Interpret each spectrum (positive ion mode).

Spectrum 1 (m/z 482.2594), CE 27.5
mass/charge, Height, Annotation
55.0550, 95, C4H7+
57.0343, 89, C3H5O+
61.0291, 54, C2H5O2+
67.0551, 129, C5H7+
69.0341, 65, C4H5O+
70.0658, 73, 
71.0497, 43, C4H7O+
79.0550, 121, C6H7+
81.0341, 465, C5H5O+
81.0705, 173, C6H9+
83.0496, 107, C5H7O+
83.0863, 139, C6H11+
85.0289, 190, C4H5O2+
91.0549, 182, C7H7+
93.0704, 108, C7H9+
95.0497, 147, C6H7O+
95.0858, 46, C7H11+
97.0288, 53, C5H5O2+
105.0702, 144, C8H9+
107.0493, 79, C7H7O+
107.0859, 69, C8H11+
109.0652, 40, C7H9O+
111.0806, 60, C7H11O+
119.0856, 92, C9H11+
121.1011, 82, C9H13+
129.0701, 81, C10H9+
131.0855, 67, C10H11+
133.1012, 81, C10H13+
147.1166, 109, C11H15+
149.0961, 66, C10H13O+
157.1012, 103, C12H13+
175.1115, 114, C12H15O+
193.1224, 544, C12H17O2+
211.1330, 478, C12H19O3+
267.1593, 208, 
285.1696, 1000, C15H25O5+
What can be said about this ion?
Likely formula C21H36O11 ([M+NH4]+, ion C21H40NO11+). (p = 0.96).

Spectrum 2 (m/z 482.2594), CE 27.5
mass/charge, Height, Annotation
55.0187, 44, C3H3O+
55.0551, 62, C4H7+
57.0343, 40, C3H5O+
67.0549, 160, C5H7+
69.0706, 82, C5H9+
70.0658, 91, 
79.0549, 79, C6H7+
81.0706, 450, C6H9+
83.0498, 49, C5H7O+
83.0862, 47, C6H11+
85.0289, 52, C4H5O2+
85.0653, 50, C5H9O+
91.0547, 143, C7H7+
93.0705, 112, C7H9+
95.0498, 60, C6H7O+
95.0860, 127, C7H11+
97.0291, 42, C5H5O2+
97.0652, 50, C6H9O+
99.0815, 39, 
105.0703, 169, C8H9+
107.0861, 94, C8H11+
109.0647, 48, C7H9O+
119.0860, 179, C9H11+
121.1014, 140, C9H13+
123.0442, 75, C7H7O2+
123.1173, 173, C9H15+
137.0595, 79, C8H9O2+
147.1168, 487, C11H15+
157.1012, 45, C12H13+
165.1278, 269, C11H17O+
177.0553, 95, C10H9O3+
183.1375, 41, C11H19O2+
229.1436, 67, C12H21O4+
267.1591, 555, 
285.1698, 1000, C15H25O5+
286.1720, 48, 
What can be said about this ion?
Likely formula C21H36O11 ([M+NH4]+, ion C21H40NO11+). (p = 0.93).

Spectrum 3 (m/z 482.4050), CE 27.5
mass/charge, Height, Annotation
55.0550, 24, 
57.0707, 653, C4H9+
62.0608, 36, 
69.0708, 76, C5H9+
70.0161, 77, 
71.0863, 545, C5H11+
73.0654, 26, 
83.0860, 40, C6H11+
85.1018, 381, C6H13+
87.0447, 33, 
89.0603, 1000, 
97.1016, 27, 
99.1173, 69, C7H15+
107.0705, 56, C4H11O3+
111.1170, 43, C8H15+
113.1329, 68, C8H17+
117.0912, 24, 
125.1329, 26, 
127.1483, 35, 
130.0863, 36, 
133.0860, 567, 
177.1122, 225, 
195.1227, 37, 
221.1380, 25, 
239.1490, 46, C10H23O6+
271.2627, 41, 
283.1467, 22, 
283.1752, 285, C12H27O7+
315.2883, 31, 
341.3057, 118, 
465.3783, 147, C25H53O7+ (loss of NH3)
Which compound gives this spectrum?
Likely formula C25H52O7 ([M+NH4]+, ion C25H56NO7+). Class: Organooxygen compounds. (p = 0.91).
Possible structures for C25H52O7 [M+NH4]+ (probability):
- CCCCCCCCCCCCCOCCOCCOCCOCCOCCOCCO (0.30)
- CC(C)CCCCCCCCCCOCCOCCOCCOCCOCCOCCO (0.10)
- other (0.60)

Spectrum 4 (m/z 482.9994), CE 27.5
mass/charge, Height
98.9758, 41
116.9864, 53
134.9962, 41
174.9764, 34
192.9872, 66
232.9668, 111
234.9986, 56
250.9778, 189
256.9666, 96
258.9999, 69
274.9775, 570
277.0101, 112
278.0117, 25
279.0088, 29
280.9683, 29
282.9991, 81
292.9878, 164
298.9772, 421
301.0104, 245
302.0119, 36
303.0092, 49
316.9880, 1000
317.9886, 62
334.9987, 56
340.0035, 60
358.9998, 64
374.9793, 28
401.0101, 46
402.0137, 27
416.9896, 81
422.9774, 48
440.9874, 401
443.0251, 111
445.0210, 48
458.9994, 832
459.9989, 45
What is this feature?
Not annotated.

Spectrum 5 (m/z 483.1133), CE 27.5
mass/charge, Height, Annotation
67.0185, 20, 
69.0342, 28, 
79.0185, 46, C5H3O+
81.0341, 79, C5H5O+
85.0291, 49, C4H5O2+
97.0287, 73, C5H5O2+
107.0130, 20, 
109.0288, 51, C6H5O2+
123.0442, 26, 
125.0236, 55, C6H5O3+
127.0391, 85, C6H7O3+
143.0339, 71, C6H7O4+
151.0389, 88, C8H7O3+
153.0182, 1000, C7H5O4+
169.0495, 253, C8H9O4+
171.0290, 112, C7H7O5+
193.0501, 34, 
211.0600, 33, 
297.0603, 66, C13H13O8+
303.0493, 21, 
315.0706, 24, 
What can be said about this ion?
Likely formula C21H22O13 ([M+H]+, ion C21H23O13+). (p = 0.97).

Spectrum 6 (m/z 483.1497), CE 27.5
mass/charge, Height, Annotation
205.0496, 81, C11H9O4+
206.0574, 148, C11H10O4+•
235.0964, 1000, C13H15O4+
Identity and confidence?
Composition C22H27O12+; not identified further. (p = 0.99).

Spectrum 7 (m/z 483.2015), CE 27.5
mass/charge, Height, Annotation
55.0550, 34, 
67.0550, 64, C5H7+
68.9979, 30, 
81.0705, 54, C6H9+
91.0546, 39, 
93.0705, 40, C7H9+
95.0497, 30, 
95.0862, 37, 
105.0702, 38, 
109.1018, 30, 
111.0444, 49, C6H7O2+
123.0442, 90, C7H7O2+
131.0493, 31, 
137.0601, 28, 
139.0390, 1000, C7H7O3+
149.0600, 29, 
151.0393, 61, C8H7O3+
161.0600, 94, C10H9O2+
163.0391, 190, C9H7O3+
173.0598, 115, C11H9O2+
179.0337, 61, C9H7O4+
187.0755, 56, C12H11O2+
189.0549, 34, 
199.0753, 59, C13H11O2+
201.0909, 39, 
211.0759, 36, 
235.0964, 29, 
295.0604, 35, 
313.0709, 36, 
315.1588, 150, C19H23O4+
327.1590, 40, C20H23O4+
339.1583, 43, C21H23O4+
345.1696, 57, C20H25O5+
447.1807, 70, C27H27O6+ (loss of 2 H2O)
465.1919, 97, C27H29O7+ (loss of H2O)
483.1986, 53, C27H31O8+ (precursor)
Annotation?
Composition C27H31O8+; not identified further. (p = 0.98).

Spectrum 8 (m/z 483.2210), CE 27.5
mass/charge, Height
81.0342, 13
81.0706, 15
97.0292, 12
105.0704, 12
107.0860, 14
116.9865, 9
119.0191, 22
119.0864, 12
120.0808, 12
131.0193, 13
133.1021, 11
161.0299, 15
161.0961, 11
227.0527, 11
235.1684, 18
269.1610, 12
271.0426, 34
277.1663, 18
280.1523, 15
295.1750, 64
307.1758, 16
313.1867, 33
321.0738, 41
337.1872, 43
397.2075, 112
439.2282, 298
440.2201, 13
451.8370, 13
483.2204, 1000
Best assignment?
Not annotated.

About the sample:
Study organism: Indigofera bungeana
Mass spectrometer: Q Exactive
Study: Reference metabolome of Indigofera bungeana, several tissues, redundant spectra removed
